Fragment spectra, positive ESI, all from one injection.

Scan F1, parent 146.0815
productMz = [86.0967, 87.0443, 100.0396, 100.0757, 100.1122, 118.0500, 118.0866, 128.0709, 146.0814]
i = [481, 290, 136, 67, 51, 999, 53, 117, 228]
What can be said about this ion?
Likely formula C6H11NO3 ([M+H]+, ion C6H12NO3+). Likely class: Carboxylic acids and derivatives. Confidence 0.99. Elutes at 0.6 min.
Peak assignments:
- m/z 87.0443 C4H7O2+ loss of C2H5NO
- m/z 100.0396 C4H6NO2+ loss of C2H6O
- m/z 100.0757 C5H10NO+ loss of CH2O2
- m/z 118.0500 C4H8NO3+ loss of C2H4
- m/z 118.0866 C5H12NO2+ loss of CO
- m/z 128.0709 C6H10NO2+ loss of H2O
- m/z 146.0814 C6H12NO3+ (precursor)

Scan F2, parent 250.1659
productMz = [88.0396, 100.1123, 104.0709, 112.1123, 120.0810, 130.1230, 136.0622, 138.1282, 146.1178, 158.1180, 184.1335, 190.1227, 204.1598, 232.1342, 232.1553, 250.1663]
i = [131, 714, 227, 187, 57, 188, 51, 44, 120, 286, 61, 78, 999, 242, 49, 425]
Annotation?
Likely formula C11H23NO5 ([M+H]+, ion C11H24NO5+). Likely class: Carboxylic acids and derivatives. Confidence 0.99. Elutes at 0.6 min.
Peak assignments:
- m/z 88.0396 C3H6NO2+
- m/z 100.1123 C6H14N+
- m/z 104.0709 C4H10NO2+
- m/z 112.1123 C7H14N+
- m/z 120.0810 C8H10N+
- m/z 130.1230 C7H16NO+
- m/z 138.1282 C9H16N+
- m/z 146.1178 C7H16NO2+
- m/z 158.1180 C8H16NO2+ loss of C3H8O3
- m/z 184.1335 C10H18NO2+ loss of CH6O3
- m/z 204.1598 C10H22NO3+ loss of CH2O2
- m/z 232.1553 C11H22NO4+ loss of H2O
- m/z 250.1663 C11H24NO5+ (precursor)
Candidates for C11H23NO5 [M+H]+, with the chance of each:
- 0.09 CCCCCC(NCC(O)C(O)CO)C(=O)O (in silico)
- 0.03 CCCCCC(NC(CO)(CO)CO)C(=O)O (in silico)
- 0.88 other

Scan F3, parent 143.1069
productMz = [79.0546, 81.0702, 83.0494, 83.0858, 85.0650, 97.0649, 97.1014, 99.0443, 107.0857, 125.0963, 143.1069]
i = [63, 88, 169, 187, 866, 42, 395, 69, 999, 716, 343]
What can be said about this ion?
Likely formula C8H14O2 ([M+H]+, ion C8H15O2+). Confidence 0.80. Elutes at 1.0 min.
Peak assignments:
- m/z 79.0546 C6H7+ loss of C2H8O2
- m/z 81.0702 C6H9+ loss of C2H6O2
- m/z 83.0494 C5H7O+ loss of C3H8O
- m/z 83.0858 C6H11+ loss of C2H4O2
- m/z 85.0650 C5H9O+ loss of C3H6O
- m/z 97.0649 C6H9O+ loss of C2H6O
- m/z 97.1014 C7H13+ loss of CH2O2
- m/z 99.0443 C5H7O2+ loss of C3H8
- m/z 107.0857 C8H11+ loss of 2 H2O
- m/z 143.1069 C8H15O2+ (precursor)

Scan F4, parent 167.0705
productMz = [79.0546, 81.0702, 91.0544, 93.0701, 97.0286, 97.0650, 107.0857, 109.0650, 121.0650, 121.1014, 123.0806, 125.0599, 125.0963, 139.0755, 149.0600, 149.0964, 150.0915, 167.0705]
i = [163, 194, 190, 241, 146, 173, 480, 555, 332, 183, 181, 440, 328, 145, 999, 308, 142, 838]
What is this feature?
The ion is C9H11O3+. Confidence 1.00. Elutes at 1.0 min.
Peak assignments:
- m/z 79.0546 C6H7+ loss of C3H4O3
- m/z 81.0702 C6H9+ loss of C3H2O3
- m/z 91.0544 C7H7+ loss of C2H4O3
- m/z 93.0701 C7H9+ loss of C2H2O3
- m/z 97.0286 C5H5O2+ loss of C4H6O
- m/z 97.0650 C6H9O+ loss of C3H2O2
- m/z 109.0650 C7H9O+ loss of C2H2O2
- m/z 121.0650 C8H9O+ loss of CH2O2
- m/z 125.0599 C7H9O2+ loss of C2H2O
- m/z 139.0755 C8H11O2+ loss of CO
- m/z 149.0600 C9H9O2+ loss of H2O
- m/z 167.0705 C9H11O3+ (precursor)

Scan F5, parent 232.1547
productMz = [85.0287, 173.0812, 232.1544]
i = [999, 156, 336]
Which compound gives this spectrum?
Lipid: CAR 4:0 (C11H21NO4, [M+H]+). Elutes at 0.6 min.
Peak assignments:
- m/z 85.0287 C4H5O2+
- m/z 173.0812 C8H13O4+ loss of C3H9N
- m/z 232.1544 C11H22NO4+ (precursor)

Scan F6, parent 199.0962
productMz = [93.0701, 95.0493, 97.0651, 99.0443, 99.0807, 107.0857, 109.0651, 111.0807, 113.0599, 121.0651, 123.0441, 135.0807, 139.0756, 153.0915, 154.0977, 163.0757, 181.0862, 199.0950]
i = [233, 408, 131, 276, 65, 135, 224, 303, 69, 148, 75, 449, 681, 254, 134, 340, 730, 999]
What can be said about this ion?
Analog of 7,8-dihydroxy-3,5,7-trimethyl-8,8a-dihydro-1H-isochromen-6(7H)-one (CC1=CC2=C(C)C(=O)C(C)(O)C(O)C2CO1); mass difference -26.0157, -C2H2. So [M+H]+ of C10H14O4. Treat the relationship as a lead only. Elutes at 0.7 min.
Peak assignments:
- m/z 93.0701 C7H9+
- m/z 95.0493 C6H7O+
- m/z 97.0651 C6H9O+
- m/z 107.0857 C8H11+ loss of C2H4O4
- m/z 109.0651 C7H9O+ loss of C3H6O3
- m/z 111.0807 C7H11O+ loss of C3H4O3
- m/z 121.0651 C8H9O+ loss of C2H6O3
- m/z 123.0441 C7H7O2+ loss of C3H8O2
- m/z 139.0756 C8H11O2+ loss of C2H4O2
- m/z 153.0915 C9H13O2+ loss of CH2O2
- m/z 163.0757 C10H11O2+ loss of 2 H2O
- m/z 181.0862 C10H13O3+ loss of H2O
- m/z 199.0950 C10H15O4+ (precursor)

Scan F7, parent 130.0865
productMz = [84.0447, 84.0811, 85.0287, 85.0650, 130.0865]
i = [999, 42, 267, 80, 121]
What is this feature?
The ion is C6H12NO2+. Confidence 1.00. Elutes at 0.6 min.
Peak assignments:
- m/z 84.0447 C4H6NO+ loss of C2H6O
- m/z 84.0811 C5H10N+ loss of CH2O2
- m/z 85.0287 C4H5O2+ loss of C2H7N
- m/z 85.0650 C5H9O+ loss of CH3NO
- m/z 130.0865 C6H12NO2+ (precursor)

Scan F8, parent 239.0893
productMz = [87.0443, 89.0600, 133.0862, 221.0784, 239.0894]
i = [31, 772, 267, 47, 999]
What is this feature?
Likely formula C10H16O5 ([M+Na]+, ion C10H16NaO5+). Confidence 0.91. Elutes at 0.7 min.
Peak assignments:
- m/z 87.0443 C4H7O2+
- m/z 89.0600 C4H9O2+
- m/z 221.0784 C10H14NaO4+ loss of H2O
- m/z 239.0894 C10H16NaO5+ (precursor)

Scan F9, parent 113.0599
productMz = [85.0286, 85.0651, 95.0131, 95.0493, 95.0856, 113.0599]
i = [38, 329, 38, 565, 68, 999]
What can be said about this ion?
Likely formula C6H8O2 ([M+H]+, ion C6H9O2+). Confidence 0.92. Elutes at 0.8 min.
Peak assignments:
- m/z 85.0286 C4H5O2+ loss of C2H4
- m/z 85.0651 C5H9O+ loss of CO
- m/z 95.0493 C6H7O+ loss of H2O
- m/z 113.0599 C6H9O2+ (precursor)
Candidates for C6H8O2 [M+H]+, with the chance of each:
- 0.13 3-Methyl-1,2-cyclopentanedione, CC1CCC(=O)C1=O
- 0.06 4-methyl-2-oxopent-3-enal, CC(C)=CC(=O)C=O
- 0.03 2-methylpent-2-enedial, CC(C=O)=CCC=O
- 0.78 other

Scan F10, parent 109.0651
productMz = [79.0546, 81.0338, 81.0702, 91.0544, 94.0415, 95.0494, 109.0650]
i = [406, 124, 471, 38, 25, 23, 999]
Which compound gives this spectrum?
The ion is C7H9O+. Confidence 1.00. Elutes at 0.7 min.
Peak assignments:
- m/z 79.0546 C6H7+ loss of CH2O
- m/z 81.0338 C5H5O+ loss of C2H4
- m/z 81.0702 C6H9+ loss of CO
- m/z 91.0544 C7H7+ loss of H2O
- m/z 95.0494 C6H7O+ loss of CH2
- m/z 109.0650 C7H9O+ (precursor)

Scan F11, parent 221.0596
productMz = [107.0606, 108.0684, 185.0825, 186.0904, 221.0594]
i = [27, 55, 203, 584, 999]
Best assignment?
Likely formula C10H9ClN4 ([M+H]+, ion C10H10ClN4+). Confidence 0.97. Elutes at 0.7 min.
Peak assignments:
- m/z 107.0606 C6H7N2+
- m/z 185.0825 C10H9N4+ loss of HCl
- m/z 186.0904 C10H10N4+•
- m/z 221.0594 C10H10ClN4+ (precursor)
Candidates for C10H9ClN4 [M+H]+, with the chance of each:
- 0.29 4-N-(6-chloropyridazin-3-yl)benzene-1,4-diamine, Nc1ccc(Nc2ccc(Cl)nn2)cc1
- 0.04 4-N-(5-chloropyrimidin-2-yl)benzene-1,4-diamine, Nc1ccc(Nc2ncc(Cl)cn2)cc1
- 0.03 Nc1ccc(Nc2nccc(Cl)n2)cc1 (in silico)
- 0.64 other

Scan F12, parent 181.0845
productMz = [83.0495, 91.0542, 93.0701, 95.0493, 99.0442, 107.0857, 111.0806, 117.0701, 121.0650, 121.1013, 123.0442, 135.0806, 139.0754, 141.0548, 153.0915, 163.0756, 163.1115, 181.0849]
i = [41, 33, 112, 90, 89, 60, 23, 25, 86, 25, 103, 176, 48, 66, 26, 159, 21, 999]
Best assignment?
The ion is C10H13O3+. Confidence 0.91. Elutes at 1.1 min.
Peak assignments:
- m/z 83.0495 C5H7O+ loss of C5H6O2
- m/z 91.0542 C7H7+ loss of C3H6O3
- m/z 93.0701 C7H9+ loss of C3H4O3
- m/z 95.0493 C6H7O+ loss of C4H6O2
- m/z 99.0442 C5H7O2+ loss of C5H6O
- m/z 107.0857 C8H11+ loss of C2H2O3
- m/z 111.0806 C7H11O+ loss of C3H2O2
- m/z 117.0701 C9H9+ loss of CH2O2 + H2O
- m/z 121.0650 C8H9O+ loss of C2H4O2
- m/z 123.0442 C7H7O2+ loss of C3H6O
- m/z 139.0754 C8H11O2+ loss of C2H2O
- m/z 141.0548 C7H9O3+ loss of C3H4
- m/z 153.0915 C9H13O2+ loss of CO
- m/z 163.0756 C10H11O2+ loss of H2O
- m/z 181.0849 C10H13O3+ (precursor)

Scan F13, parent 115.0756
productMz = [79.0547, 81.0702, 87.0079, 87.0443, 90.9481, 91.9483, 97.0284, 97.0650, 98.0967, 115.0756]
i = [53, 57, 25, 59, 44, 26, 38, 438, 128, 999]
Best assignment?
Likely formula C6H10O2 ([M+H]+, ion C6H11O2+). Confidence 0.96. Elutes at 0.7 min.
Peak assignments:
- m/z 79.0547 C6H7+ loss of 2 H2O
- m/z 87.0443 C4H7O2+ loss of C2H4
- m/z 97.0650 C6H9O+ loss of H2O
- m/z 115.0756 C6H11O2+ (precursor)
Candidates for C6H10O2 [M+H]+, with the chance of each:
- 0.07 3-hexenoic acid, CCC=CCC(=O)O
- 0.06 Adipaldehyde, O=CCCCCC=O
- 0.05 4-methyl-2-oxopentanal, CC(C)CC(=O)C=O
- 0.05 2,3-hexanedione, CCCC(=O)C(C)=O
- 0.04 Hexane-2,5-dione, CC(=O)CCC(C)=O
- 0.73 other

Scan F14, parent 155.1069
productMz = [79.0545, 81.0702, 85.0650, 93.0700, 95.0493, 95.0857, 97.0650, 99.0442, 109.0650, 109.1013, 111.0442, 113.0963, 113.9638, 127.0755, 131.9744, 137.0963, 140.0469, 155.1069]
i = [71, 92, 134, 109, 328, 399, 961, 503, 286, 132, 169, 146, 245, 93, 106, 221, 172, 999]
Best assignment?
Likely formula C9H14O2 ([M+H]+, ion C9H15O2+). Confidence 0.85. Elutes at 0.8 min.
Peak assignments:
- m/z 79.0545 C6H7+ loss of C3H8O2
- m/z 81.0702 C6H9+ loss of C3H6O2
- m/z 85.0650 C5H9O+ loss of C4H6O
- m/z 93.0700 C7H9+ loss of C2H6O2
- m/z 95.0493 C6H7O+ loss of C3H8O
- m/z 95.0857 C7H11+ loss of C2H4O2
- m/z 97.0650 C6H9O+ loss of C3H6O
- m/z 99.0442 C5H7O2+ loss of C4H8
- m/z 109.0650 C7H9O+ loss of C2H6O
- m/z 109.1013 C8H13+ loss of CH2O2
- m/z 111.0442 C6H7O2+ loss of C3H8
- m/z 113.0963 C7H13O+ loss of C2H2O
- m/z 127.0755 C7H11O2+ loss of C2H4
- m/z 137.0963 C9H13O+ loss of H2O
- m/z 155.1069 C9H15O2+ (precursor)

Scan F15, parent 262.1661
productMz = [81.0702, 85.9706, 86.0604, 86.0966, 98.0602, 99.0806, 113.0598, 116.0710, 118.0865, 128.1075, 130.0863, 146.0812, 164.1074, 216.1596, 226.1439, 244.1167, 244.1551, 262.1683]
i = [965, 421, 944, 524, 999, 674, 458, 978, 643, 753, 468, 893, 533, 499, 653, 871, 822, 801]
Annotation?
Ion formula probably C12H24NO5+. Confidence 0.86. Elutes at 0.7 min.
Peak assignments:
- m/z 81.0702 C6H9+
- m/z 86.0604 C4H8NO+
- m/z 86.0966 C5H12N+
- m/z 98.0602 C5H8NO+
- m/z 99.0806 C6H11O+
- m/z 113.0598 C6H9O2+
- m/z 116.0710 C5H10NO2+
- m/z 118.0865 C5H12NO2+
- m/z 128.1075 C7H14NO+
- m/z 130.0863 C6H12NO2+
- m/z 146.0812 C6H12NO3+
- m/z 164.1074 C10H14NO+ loss of C2H10O4
- m/z 216.1596 C11H22NO3+ loss of CH2O2
- m/z 226.1439 C12H20NO3+ loss of 2 H2O
- m/z 244.1551 C12H22NO4+ loss of H2O
- m/z 262.1683 C12H24NO5+ (precursor)
Candidates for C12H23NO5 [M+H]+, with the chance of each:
- 0.10 2-methyl-3-(3,4,5-trihydroxy-6-propyloxan-2-yl)propanamide, CCCC1OC(CC(C)C(N)=O)C(O)C(O)C1O
- 0.90 other

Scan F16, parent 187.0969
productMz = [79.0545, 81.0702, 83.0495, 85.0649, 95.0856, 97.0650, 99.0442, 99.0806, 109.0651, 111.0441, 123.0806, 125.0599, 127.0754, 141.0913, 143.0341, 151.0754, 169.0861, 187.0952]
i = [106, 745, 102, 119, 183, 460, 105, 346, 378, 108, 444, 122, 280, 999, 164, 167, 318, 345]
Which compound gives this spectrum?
The ion is C9H15O4+. May be an in-source fragment. Confidence 1.00. Elutes at 0.6 min.
Peak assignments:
- m/z 79.0545 C6H7+
- m/z 81.0702 C6H9+
- m/z 83.0495 C5H7O+
- m/z 85.0649 C5H9O+
- m/z 95.0856 C7H11+ loss of C2H4O4
- m/z 97.0650 C6H9O+ loss of C3H6O3
- m/z 99.0442 C5H7O2+ loss of C4H8O2
- m/z 99.0806 C6H11O+ loss of C3H4O3
- m/z 109.0651 C7H9O+ loss of C2H6O3
- m/z 111.0441 C6H7O2+ loss of C3H8O2
- m/z 125.0599 C7H9O2+ loss of C2H6O2
- m/z 127.0754 C7H11O2+ loss of C2H4O2
- m/z 141.0913 C8H13O2+ loss of CH2O2
- m/z 143.0341 C6H7O4+ loss of C3H8
- m/z 151.0754 C9H11O2+ loss of 2 H2O
- m/z 169.0861 C9H13O3+ loss of H2O
- m/z 187.0952 C9H15O4+ (precursor)

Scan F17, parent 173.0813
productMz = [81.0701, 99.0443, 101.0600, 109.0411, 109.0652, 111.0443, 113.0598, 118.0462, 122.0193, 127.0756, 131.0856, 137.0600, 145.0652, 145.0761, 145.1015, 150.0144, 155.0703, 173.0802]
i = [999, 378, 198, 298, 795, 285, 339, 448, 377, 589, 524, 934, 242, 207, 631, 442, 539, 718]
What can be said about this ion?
The ion is C8H13O4+. Confidence 0.99. Elutes at 1.1 min.
Peak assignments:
- m/z 81.0701 C6H9+ loss of C2H4O4
- m/z 99.0443 C5H7O2+ loss of C3H6O2
- m/z 101.0600 C5H9O2+ loss of C3H4O2
- m/z 109.0652 C7H9O+ loss of CH2O2 + H2O
- m/z 111.0443 C6H7O2+ loss of C2H6O2
- m/z 113.0598 C6H9O2+ loss of C2H4O2
- m/z 127.0756 C7H11O2+ loss of CH2O2
- m/z 137.0600 C8H9O2+ loss of 2 H2O
- m/z 155.0703 C8H11O3+ loss of H2O
- m/z 173.0802 C8H13O4+ (precursor)

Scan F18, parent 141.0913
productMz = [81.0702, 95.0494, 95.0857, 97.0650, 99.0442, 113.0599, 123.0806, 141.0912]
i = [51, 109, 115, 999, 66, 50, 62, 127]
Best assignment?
The ion is C8H13O2+. Confidence 1.00. Elutes at 0.7 min.
Peak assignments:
- m/z 81.0702 C6H9+ loss of C2H4O2
- m/z 95.0494 C6H7O+ loss of C2H6O
- m/z 95.0857 C7H11+ loss of CH2O2
- m/z 97.0650 C6H9O+ loss of C2H4O
- m/z 99.0442 C5H7O2+ loss of C3H6
- m/z 113.0599 C6H9O2+ loss of C2H4
- m/z 141.0912 C8H13O2+ (precursor)

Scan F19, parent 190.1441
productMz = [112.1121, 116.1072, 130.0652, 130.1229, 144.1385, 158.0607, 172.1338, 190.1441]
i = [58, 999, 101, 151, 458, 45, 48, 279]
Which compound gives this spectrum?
Likely formula C9H19NO3 ([M+H]+, ion C9H20NO3+). Confidence 0.97. Elutes at 0.7 min.
Peak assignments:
- m/z 112.1121 C7H14N+ loss of C2H6O3
- m/z 116.1072 C6H14NO+ loss of C3H6O2
- m/z 130.1229 C7H16NO+ loss of C2H4O2
- m/z 144.1385 C8H18NO+ loss of CH2O2
- m/z 172.1338 C9H18NO2+ loss of H2O
- m/z 190.1441 C9H20NO3+ (precursor)

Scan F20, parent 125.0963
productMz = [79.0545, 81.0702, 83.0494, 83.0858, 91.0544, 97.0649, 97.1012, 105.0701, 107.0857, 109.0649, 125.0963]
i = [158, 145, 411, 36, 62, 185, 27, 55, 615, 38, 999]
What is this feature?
The ion is C8H13O+. Likely class: Organooxygen compounds. Confidence 1.00. Elutes at 0.8 min.
Peak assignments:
- m/z 79.0545 C6H7+ loss of C2H6O
- m/z 81.0702 C6H9+ loss of C2H4O
- m/z 83.0494 C5H7O+ loss of C3H6
- m/z 83.0858 C6H11+ loss of C2H2O
- m/z 91.0544 C7H7+ loss of CH6O
- m/z 97.0649 C6H9O+ loss of C2H4
- m/z 97.1012 C7H13+ loss of CO
- m/z 107.0857 C8H11+ loss of H2O
- m/z 109.0649 C7H9O+ loss of CH4

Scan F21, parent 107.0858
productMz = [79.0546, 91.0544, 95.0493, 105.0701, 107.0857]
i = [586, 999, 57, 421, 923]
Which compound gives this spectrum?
The ion is C8H11+. Confidence 1.00. Elutes at 1.0 min.
Peak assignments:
- m/z 79.0546 C6H7+ loss of C2H4
- m/z 91.0544 C7H7+ loss of CH4
- m/z 107.0857 C8H11+ (precursor)

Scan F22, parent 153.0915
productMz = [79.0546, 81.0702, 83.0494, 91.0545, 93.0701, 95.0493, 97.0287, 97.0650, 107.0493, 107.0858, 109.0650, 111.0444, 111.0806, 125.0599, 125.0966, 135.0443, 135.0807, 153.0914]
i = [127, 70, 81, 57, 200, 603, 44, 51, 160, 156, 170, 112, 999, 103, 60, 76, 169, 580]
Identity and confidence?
The ion is C9H13O2+. Confidence 1.00. Elutes at 0.6 min.
Peak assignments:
- m/z 79.0546 C6H7+ loss of C3H6O2
- m/z 81.0702 C6H9+ loss of C3H4O2
- m/z 83.0494 C5H7O+ loss of C4H6O
- m/z 91.0545 C7H7+ loss of C2H6O2
- m/z 93.0701 C7H9+ loss of C2H4O2
- m/z 95.0493 C6H7O+ loss of C3H6O
- m/z 97.0287 C5H5O2+ loss of C4H8
- m/z 97.0650 C6H9O+ loss of C3H4O
- m/z 107.0493 C7H7O+ loss of C2H6O
- m/z 107.0858 C8H11+ loss of CH2O2
- m/z 109.0650 C7H9O+ loss of C2H4O
- m/z 111.0444 C6H7O2+ loss of C3H6
- m/z 111.0806 C7H11O+ loss of C2H2O
- m/z 125.0599 C7H9O2+ loss of C2H4
- m/z 153.0914 C9H13O2+ (precursor)

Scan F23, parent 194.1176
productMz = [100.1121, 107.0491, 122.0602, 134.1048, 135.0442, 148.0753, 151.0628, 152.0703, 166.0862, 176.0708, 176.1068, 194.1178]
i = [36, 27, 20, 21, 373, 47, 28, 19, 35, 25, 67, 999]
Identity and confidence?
Likely formula C11H15NO2 ([M+H]+, ion C11H16NO2+). Confidence 0.83. Elutes at 1.0 min.
Peak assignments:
- m/z 107.0491 C7H7O+ loss of C4H9NO
- m/z 122.0602 C7H8NO+ loss of C4H8O
- m/z 135.0442 C8H7O2+ loss of C3H9N
- m/z 148.0753 C9H10NO+ loss of C2H6O
- m/z 152.0703 C8H10NO2+ loss of C3H6
- m/z 166.0862 C9H12NO2+ loss of C2H4
- m/z 176.1068 C11H14NO+ loss of H2O
- m/z 194.1178 C11H16NO2+ (precursor)
Candidates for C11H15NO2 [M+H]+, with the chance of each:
- 0.13 2-phenyl-2-(propylamino)acetic acid, CCCNC(C(=O)O)c1ccccc1
- 0.07 2-phenyl-2-(trimethylazaniumyl)acetate, C[N+](C)(C)C(C(=O)[O-])c1ccccc1
- 0.80 other

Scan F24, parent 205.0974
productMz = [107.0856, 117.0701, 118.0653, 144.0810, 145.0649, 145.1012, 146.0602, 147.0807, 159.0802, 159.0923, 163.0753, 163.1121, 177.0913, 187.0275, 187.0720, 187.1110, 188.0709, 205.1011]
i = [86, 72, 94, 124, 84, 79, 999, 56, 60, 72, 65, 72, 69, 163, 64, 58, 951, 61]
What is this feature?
Tentative: Tryptophan (C11H12N2O2, [M+H]+), NC(Cc1c[nH]c2ccccc12)C(=O)O, or a close isomer. Could also be O=C(O)CNCc1c[nH]c2ccccc12. Compound class: Organoheterocyclic compounds > Indoles and derivatives. Elutes at 0.9 min.
Peak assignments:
- m/z 118.0653 C8H8N+ loss of C3H5NO2
- m/z 144.0810 C10H10N+ loss of CH3NO2
- m/z 146.0602 C9H8NO+ loss of C2H5NO
- m/z 159.0923 C10H11N2+ loss of CH2O2
- m/z 188.0709 C11H10NO2+ loss of NH3

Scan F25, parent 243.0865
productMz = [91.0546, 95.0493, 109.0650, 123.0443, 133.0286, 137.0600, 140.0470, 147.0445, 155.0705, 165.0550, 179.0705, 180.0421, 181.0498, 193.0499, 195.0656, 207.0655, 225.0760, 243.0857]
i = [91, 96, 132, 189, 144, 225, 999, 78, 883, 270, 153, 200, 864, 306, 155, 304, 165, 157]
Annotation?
Likely formula C11H14O6 ([M+H]+, ion C11H15O6+). Likely class: Organooxygen compounds. Confidence 1.00. Elutes at 1.0 min.
Peak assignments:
- m/z 91.0546 C7H7+
- m/z 95.0493 C6H7O+
- m/z 109.0650 C7H9O+
- m/z 123.0443 C7H7O2+
- m/z 133.0286 C8H5O2+
- m/z 137.0600 C8H9O2+
- m/z 140.0470 C7H8O3+•
- m/z 147.0445 C9H7O2+ loss of C2H8O4
- m/z 155.0705 C8H11O3+ loss of C3H4O3
- m/z 165.0550 C9H9O3+ loss of C2H6O3
- m/z 179.0705 C10H11O3+ loss of CH2O2 + H2O
- m/z 180.0421 C9H8O4+•
- m/z 181.0498 C9H9O4+ loss of C2H6O2
- m/z 193.0499 C10H9O4+ loss of CH6O2
- m/z 195.0656 C10H11O4+ loss of CH4O2
- m/z 207.0655 C11H11O4+ loss of 2 H2O
- m/z 225.0760 C11H13O5+ loss of H2O
- m/z 243.0857 C11H15O6+ (precursor)
Candidates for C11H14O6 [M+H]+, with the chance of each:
- 0.48 2,3-dihydroxy-1-(4-hydroxy-3,5-dimethoxyphenyl)propan-1-one, COc1cc(C(=O)C(O)CO)cc(OC)c1O
- 0.04 methyl 2-hydroxy-2-(4-hydroxy-3,5-dimethoxyphenyl)acetate, COC(=O)C(O)c1cc(OC)c(O)c(OC)c1
- 0.48 other

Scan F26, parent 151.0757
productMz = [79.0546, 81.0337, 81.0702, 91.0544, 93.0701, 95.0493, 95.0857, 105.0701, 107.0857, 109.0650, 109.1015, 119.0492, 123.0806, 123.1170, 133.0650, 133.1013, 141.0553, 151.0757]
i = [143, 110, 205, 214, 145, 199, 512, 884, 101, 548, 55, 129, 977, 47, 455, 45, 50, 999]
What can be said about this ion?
The ion is C9H11O2+. Confidence 1.00. Elutes at 1.0 min.
Peak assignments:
- m/z 79.0546 C6H7+ loss of C3H4O2
- m/z 81.0337 C5H5O+ loss of C4H6O
- m/z 81.0702 C6H9+ loss of C3H2O2
- m/z 91.0544 C7H7+ loss of C2H4O2
- m/z 93.0701 C7H9+ loss of C2H2O2
- m/z 95.0493 C6H7O+ loss of C3H4O
- m/z 95.0857 C7H11+ loss of C2O2
- m/z 105.0701 C8H9+ loss of CH2O2
- m/z 107.0857 C8H11+ loss of CO2
- m/z 109.0650 C7H9O+ loss of C2H2O
- m/z 119.0492 C8H7O+ loss of CH4O
- m/z 133.0650 C9H9O+ loss of H2O
- m/z 151.0757 C9H11O2+ (precursor)

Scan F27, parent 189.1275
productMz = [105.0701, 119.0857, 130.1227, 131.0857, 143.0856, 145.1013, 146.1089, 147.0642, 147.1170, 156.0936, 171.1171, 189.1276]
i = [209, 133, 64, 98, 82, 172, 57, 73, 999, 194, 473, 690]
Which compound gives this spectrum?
The ion is C13H17O+. Confidence 1.00. Elutes at 1.0 min.
Peak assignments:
- m/z 105.0701 C8H9+ loss of C5H8O
- m/z 119.0857 C9H11+ loss of C4H6O
- m/z 131.0857 C10H11+ loss of C3H6O
- m/z 143.0856 C11H11+ loss of C2H6O
- m/z 145.1013 C11H13+ loss of C2H4O
- m/z 147.1170 C11H15+ loss of C2H2O
- m/z 156.0936 C12H12+•
- m/z 171.1171 C13H15+ loss of H2O
- m/z 189.1276 C13H17O+ (precursor)

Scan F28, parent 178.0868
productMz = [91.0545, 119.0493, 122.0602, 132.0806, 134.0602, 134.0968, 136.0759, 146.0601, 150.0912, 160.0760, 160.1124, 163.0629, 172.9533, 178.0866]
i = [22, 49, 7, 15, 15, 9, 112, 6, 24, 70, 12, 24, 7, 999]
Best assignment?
The ion is C10H12NO2+. Confidence 1.00. Elutes at 0.7 min.
Peak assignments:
- m/z 91.0545 C7H7+ loss of C3H5NO2
- m/z 119.0493 C8H7O+ loss of C2H5NO
- m/z 122.0602 C7H8NO+ loss of C3H4O
- m/z 132.0806 C9H10N+ loss of CH2O2
- m/z 134.0602 C8H8NO+ loss of C2H4O
- m/z 134.0968 C9H12N+ loss of CO2
- m/z 136.0759 C8H10NO+ loss of C2H2O
- m/z 146.0601 C9H8NO+ loss of CH4O
- m/z 150.0912 C9H12NO+ loss of CO
- m/z 160.0760 C10H10NO+ loss of H2O
- m/z 163.0629 C9H9NO2+•
- m/z 178.0866 C10H12NO2+ (precursor)

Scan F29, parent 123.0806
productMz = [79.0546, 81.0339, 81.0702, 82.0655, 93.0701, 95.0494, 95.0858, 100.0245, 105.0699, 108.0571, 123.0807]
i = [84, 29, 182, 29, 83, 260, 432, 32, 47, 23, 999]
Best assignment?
The ion is C8H11O+. Confidence 1.00. Elutes at 0.7 min.
Peak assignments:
- m/z 79.0546 C6H7+ loss of C2H4O
- m/z 81.0339 C5H5O+ loss of C3H6
- m/z 81.0702 C6H9+ loss of C2H2O
- m/z 93.0701 C7H9+ loss of CH2O
- m/z 95.0494 C6H7O+ loss of C2H4
- m/z 95.0858 C7H11+ loss of CO
- m/z 105.0699 C8H9+ loss of H2O

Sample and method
Species named by the depositors: Homo sapiens
Mass spectrometer: Q Exactive
Preparation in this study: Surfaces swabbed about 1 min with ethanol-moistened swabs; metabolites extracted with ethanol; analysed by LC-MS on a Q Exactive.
Material: surface swab
Extract: ethanol
Setting: house
Data set: Homechem LCMS data
Tags: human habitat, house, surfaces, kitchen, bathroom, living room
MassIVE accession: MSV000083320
